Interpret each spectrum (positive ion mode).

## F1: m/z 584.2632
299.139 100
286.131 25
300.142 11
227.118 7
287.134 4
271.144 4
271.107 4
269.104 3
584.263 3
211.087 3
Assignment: Not annotated. Elutes at 5.7 min.

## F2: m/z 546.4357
313.273 100 C19H37O3+
511.400 93 C30H55O6+ (H2O + NH3 lost)
125.096 74 C8H13O+
97.101 60 C7H13+
273.169 51 C14H25O5+
217.144 39 C11H21O4+
95.086 37 C7H11+
512.402 35
71.086 32 C5H11+
57.071 31 C4H9+
227.129 30 C12H19O4+
83.086 30 C6H11+
81.070 30 C6H9+
135.081 26 C9H11O+
Assignment: C30H60NO7+; most likely C30H56O7 as [M+NH4]+. No structure assigned. Class: Glycerolipids. Elutes at 5.8 min.
Possible structures for C30H56O7 [M+NH4]+ (probability): CCCCCCCCCCCCCCCC(=O)OCC(CO)OC(=O)CCCCCCCC(=O)OCC (in silico), p=0.06 | CCCCCCCCCCCCCCCC(=O)OC(CO)COC(=O)CCCCCCCC(=O)OCC (in silico), p=0.06 | CCCCCCCCCCCCCCCC(=O)OCC(O)COC(=O)CCCCCCCC(=O)OCC (in silico), p=0.04 | none of these, p=0.84

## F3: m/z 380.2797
380.281 100 C22H38NO4+ precursor
180.139 31 C11H18NO+
81.070 24 C6H9+
95.085 19 C7H11+
57.070 18 C4H9+
135.080 17 C9H11O+
125.096 17 C8H13O+
234.149 16 C14H20NO2+ (C8H18O2 lost)
110.060 16 C6H8NO+
107.086 15 C8H11+
93.070 14 C7H9+
94.065 14 C6H8N+
67.055 14 C5H7+
362.270 13 C22H36NO3+ (H2O lost)
Assignment: C22H38NO4+; most likely C22H37NO4 as [M+H]+. No structure assigned. Elutes at 5.7 min.

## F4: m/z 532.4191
313.273 100 C19H37O3+
497.384 71 C29H53O6+ (H2O + NH3 lost)
259.154 55 C13H23O5+
125.096 40 C8H13O+
203.128 27 C10H19O4+
97.101 22 C7H13+
498.390 20
71.086 19 C5H11+
57.070 19 C4H9+
83.086 18 C6H11+
81.070 16 C6H9+
314.276 15
95.086 12 C7H11+
227.129 12 C12H19O4+
Assignment: C29H58NO7+; most likely C29H54O7 as [M+NH4]+. No structure assigned. Class: Glycerolipids. Elutes at 5.7 min.
Possible structures for C29H54O7 [M+NH4]+ (probability): CCCCCCCCCCCCCCCC(=O)OCC(CO)OC(=O)CCCCCCCC(=O)OC (in silico), p=0.05 | CCCCCCCCCCCCCCCC(=O)OC(CO)COC(=O)CCCCCCCC(=O)OC (in silico), p=0.05 | none of these, p=0.90

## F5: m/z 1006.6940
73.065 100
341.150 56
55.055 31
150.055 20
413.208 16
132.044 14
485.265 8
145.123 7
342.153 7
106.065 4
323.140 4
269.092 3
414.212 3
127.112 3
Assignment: Not annotated. Elutes at 5.6 min.

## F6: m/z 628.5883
60.045 100 C2H6NO+
282.279 90 C18H36NO+
264.268 50 C18H34N+
610.578 40 C38H76NO4+ (H2O lost)
300.289 23 C18H38NO2+
611.581 22
283.282 18
265.249 15
81.070 10 C6H9+
252.268 10 C17H34N+
95.086 10 C7H11+
59.050 10 C3H7O+
57.070 10 C4H9+
83.086 9 C6H11+
Assignment: Ion formula C38H78NO5+; adduct and structure open. Class: Sphingolipids. Elutes at 5.4 min.

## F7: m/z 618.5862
264.268 100 C18H34N+
236.237 36 C16H30N+
262.253 28 C18H32N+
265.272 20
282.279 12 C18H36NO+
250.253 8 C17H32N+
82.066 8 C5H8N+
252.269 7 C17H34N+
59.050 7 C3H7O+
299.138 7
81.070 6 C6H9+
263.256 6
95.086 3
57.034 3
Assignment: [M+H]+ of Cer 40:3;O2, C40H75NO3. Elutes at 5.7 min.

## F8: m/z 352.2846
352.285 100 C21H38NO3+ precursor
212.165 52 C12H22NO2+ (C9H16O lost)
70.066 40 C4H8N+
166.159 37 C11H20N+ (C10H18O3 lost)
126.128 35 C8H16N+
252.197 35 C15H26NO2+ (C6H12O lost)
81.070 23 C6H9+
69.070 18 C5H9+
67.055 17 C5H7+
95.086 17 C7H11+
180.138 16 C11H18NO+ (C10H20O2 lost)
71.086 15 C5H11+
109.101 13 C8H13+
121.101 13 C9H13+
Assignment: Ion formula C21H38NO3+; adduct and structure open. Elutes at 5.6 min.

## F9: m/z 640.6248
60.045 100 C2H6NO+
282.279 57 C18H36NO+
264.269 49 C18H34N+
622.613 40 C40H80NO3+ (H2O lost)
300.289 36 C18H38NO2+
623.619 18
95.086 17 C7H11+
71.086 14 C5H11+
340.358 14 C22H46NO+
81.070 13 C6H9+
318.301 13 C18H40NO3+
57.070 10 C4H9+
109.101 9 C8H13+
283.282 8
Assignment: Ion formula C40H82NO4+; adduct and structure open. Class: Sphingolipids. Elutes at 5.8 min.

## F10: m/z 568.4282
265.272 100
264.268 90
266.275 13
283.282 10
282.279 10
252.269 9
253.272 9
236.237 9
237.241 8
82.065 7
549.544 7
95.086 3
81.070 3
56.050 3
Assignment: No annotation. Elutes at 5.6 min.

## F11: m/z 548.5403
264.268 100 C18H34N+
265.272 16
282.279 12 C18H36NO+
252.269 10 C17H34N+
236.238 8 C16H30N+
82.065 4 C5H8N+
59.050 3
548.540 3 C36H70NO2+ precursor
95.086 2
Assignment: Ion formula C36H70NO2+; adduct and structure open. Class: Sphingolipids. Elutes at 5.7 min.

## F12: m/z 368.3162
168.175 100 C11H22N+
226.180 100 C13H24NO2+ (C9H18O lost)
368.316 63 C22H42NO3+ precursor
70.065 37 C4H8N+
95.086 28 C7H11+
180.138 21 C11H18NO+ (C11H24O2 lost)
81.070 20 C6H9+
84.045 15 C4H6NO+
227.184 13
69.070 12 C5H9+
109.101 11 C8H13+
67.055 11 C5H7+
169.178 10
350.306 9 C22H40NO2+ (H2O lost)
Assignment: Ion formula C22H42NO3+; adduct and structure open. Elutes at 5.9 min.

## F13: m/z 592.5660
262.253 100 C18H32N+
263.256 18
264.268 10 C18H34N+
280.263 10 C18H34NO+
250.253 8 C17H32N+
82.065 5 C5H8N+
574.554 4
95.086 3
310.310 3
292.300 2
81.070 2
Assignment: C38H74NO3+; most likely C38H73NO3 as [M+H]+. No structure assigned. Class: Fatty Acyls. Elutes at 5.7 min.

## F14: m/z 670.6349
60.045 100 C2H6NO+
282.279 93 C18H36NO+
264.268 50 C18H34N+
652.625 33 C41H82NO4+ (H2O lost)
300.289 32 C18H38NO2+
59.050 25 C3H7O+
283.282 19
653.631 18
71.086 13 C5H11+
95.086 12 C7H11+
69.070 12 C5H9+
57.070 12 C4H9+
81.070 12 C6H9+
89.060 11
Assignment: Ion formula C41H84NO5+; adduct and structure open. Class: Sphingolipids. Elutes at 5.4 min.

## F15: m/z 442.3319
120.081 100 C8H10N+
180.102 81 C10H14NO2+
81.070 46 C6H9+
95.085 42 C7H11+
83.086 39 C6H11+
97.101 33 C7H13+
57.034 32 C3H5O+
57.070 32 C4H9+
69.070 26 C5H9+
109.101 25 C8H13+
59.050 25 C3H7O+
67.055 24 C5H7+
75.044 21 C3H7O2+
111.117 21 C8H15+
Assignment: Best ion formula, uncertain: C28H44NO3+. Elutes at 5.4 min.

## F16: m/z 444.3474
120.081 100 C8H10N+
180.102 76 C10H14NO2+
165.091 11 C10H13O2+
181.106 8
121.084 6
95.085 5 C7H11+
81.070 4 C6H9+
73.029 4 C3H5O2+
57.070 4
69.070 3
163.075 3
121.065 3
Assignment: C28H46NO3+; most likely C28H45NO3 as [M+H]+. No structure assigned. Class: Carboxylic acids and derivatives. Elutes at 5.6 min.
Possible structures for C28H45NO3 [M+H]+ (probability): CCCCCCCCCCCCCCCC=CC(=O)NC(Cc1ccccc1)C(=O)OC (in silico), p=0.19 | none of these, p=0.81

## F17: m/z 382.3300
116.071 100 C5H10NO2+
70.065 54 C4H8N+
109.101 11 C8H13+
382.331 11 C23H44NO3+ precursor
87.044 4
117.074 4
57.070 3
71.086 2
Assignment: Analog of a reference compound (CCCCCCCCCCCCCCCCCC(=O)NC(CC(C)C)C(=O)O); mass difference -16.0313, -CH4. (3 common, 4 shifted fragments) Formula C23H43NO3, [M+H]+. Elutes at 5.4 min.

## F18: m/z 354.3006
212.165 100 C12H22NO2+ (C9H18O lost)
168.175 95 C11H22N+ (C10H18O3 lost)
354.301 41 C21H40NO3+ precursor
70.065 33 C4H8N+
95.086 22 C7H11+
180.138 17 C11H18NO+ (C10H22O2 lost)
81.070 15 C6H9+
213.168 14
169.178 10
84.045 10 C4H6NO+
109.101 9 C8H13+
69.070 9 C5H9+
67.055 7 C5H7+
58.029 5 C2H4NO+
Assignment: Ion formula C21H40NO3+; adduct and structure open. Elutes at 5.8 min.

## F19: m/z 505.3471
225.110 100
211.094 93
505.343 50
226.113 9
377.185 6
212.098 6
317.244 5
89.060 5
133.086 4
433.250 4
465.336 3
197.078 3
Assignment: Unknown. Elutes at 5.4 min.

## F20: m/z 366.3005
366.301 100 C22H40NO3+ precursor
266.211 53 C16H28NO2+ (C6H12O lost)
226.180 47 C13H24NO2+ (C9H16O lost)
166.159 39 C11H20N+
126.128 38 C8H16N+
70.065 28 C4H8N+
348.290 18 C22H38NO2+ (H2O lost)
67.055 18 C5H7+
81.070 16 C6H9+
154.123 15 C9H16NO+
93.070 15 C7H9+
95.086 14 C7H11+
109.101 14 C8H13+
220.170 12 C14H22NO+ (C8H18O2 lost)
Assignment: Ion formula C22H40NO3+; adduct and structure open. Elutes at 5.7 min.

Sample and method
Source: Homo sapiens
Instrument: Q Exactive
Method: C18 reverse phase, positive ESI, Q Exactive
Material: feces
Time: day 8
Extract: ethanol-water (9:1)
